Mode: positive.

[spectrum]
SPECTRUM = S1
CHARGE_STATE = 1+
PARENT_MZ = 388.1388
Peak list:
70.0660  55 "C4H8N+"
72.0816  18 "C4H10N+"
81.0341  19 "C5H5O+"
86.0973  100 "C5H12N+"
116.0714  20 "C5H10NO2+"
120.0814  27 "C8H10N+"
126.0556  15 "C6H8NO2+"
177.0542  15
180.1022  10 "C10H14NO2+"
181.0983  9
244.0982  38 "C14H14NO3+"
256.0962  30 "C12H16O6+•"
273.1001  12 "C15H15NO4+•"
274.1095  30 "C15H16NO4+"
285.1251  25
300.0880  13 "C16H14NO5+ (C4H8O2 lost)"
327.1675  19
328.1195  10 "C18H18NO5+ (C2H4O2 lost)"
342.1351  18 "C19H20NO5+ (CH2O2 lost)"
346.1302  10 "C18H20NO6+ (C2H2O lost)"
370.1280  33
370.1789  36
Assignment: Best ion formula, uncertain: C20H22NO7+. Estimated probability 0.56. Eluted at 560 s.

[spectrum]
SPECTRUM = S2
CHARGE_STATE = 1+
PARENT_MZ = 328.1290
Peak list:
70.0658  5 "C4H8N+"
72.0816  5 "C4H10N+"
81.0342  6 "C5H5O+"
86.0973  11 "C5H12N+"
121.0290  23 "C7H5O2+"
171.0446  9 "C11H7O2+"
182.0608  7 "C12H8NO+"
185.0716  7 "C11H9N2O+"
199.0406  5 "C12H7O3+"
199.0873  32 "C12H11N2O+"
209.0720  17 "C13H9N2O+"
213.0669  25 "C12H9N2O2+"
226.0875  8 "C14H12NO2+"
227.0825  100 "C13H11N2O2+"
238.0872  9 "C15H12NO2+ (C2H6N2O2 lost)"
254.0819  10 "C15H12NO3+ (C2H6N2O lost)"
282.0778  7 "C16H12NO4+ (CH6N2 lost)"
282.1190  12
284.0928  9 "C16H14NO4+ (CH4N2 lost)"
300.0883  20
310.1185  26
328.1244  21
Assignment: Best ion formula, uncertain: C17H18N3O4+. Estimated probability 0.72. Eluted at 560 s.

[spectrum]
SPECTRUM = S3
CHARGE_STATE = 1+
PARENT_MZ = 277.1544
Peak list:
84.0452  44 "C4H6NO+"
86.0972  42 "C5H12N+"
95.0495  10 "C6H7O+"
103.0546  8 "C8H7+"
107.0496  9 "C7H7O+"
120.0811  10 "C8H10N+"
121.1014  8 "C9H13+"
131.0493  18 "C9H7O+"
131.1180  8 "C6H15N2O+"
136.0762  75 "C8H10NO+"
149.0603  8 "C9H9O2+"
156.0661  38 "C7H10NO3+"
178.1231  8 "C11H16NO+ (C4H5NO2 lost)"
231.0639  6
231.1143  9 "C13H15N2O2+ (C2H6O lost)"
231.1400  22
232.0984  8 "C13H14NO3+ (C2H7N lost)"
249.1239  22 "C13H17N2O3+ (C2H4 lost)"
249.1595  13
259.1398  6
260.0912  10
277.1555  100 "precursor"
Assignment: Ion formula C15H21N2O3+; adduct and structure open. Class: Carboxylic acids and derivatives. Estimated probability 1.00. Eluted at 560 s.

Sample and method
Source given for the study: cereal vinegar sediment (food)
Instrument: Q Exactive HF-X
Study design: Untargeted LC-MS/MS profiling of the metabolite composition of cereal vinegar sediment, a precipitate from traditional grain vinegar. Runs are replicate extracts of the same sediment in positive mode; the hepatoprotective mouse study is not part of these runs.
Method: positive mode, HSS T3, Q Exactive HF-X
Material: cereal vinegar sediment
Extract: 80% methanol
Project: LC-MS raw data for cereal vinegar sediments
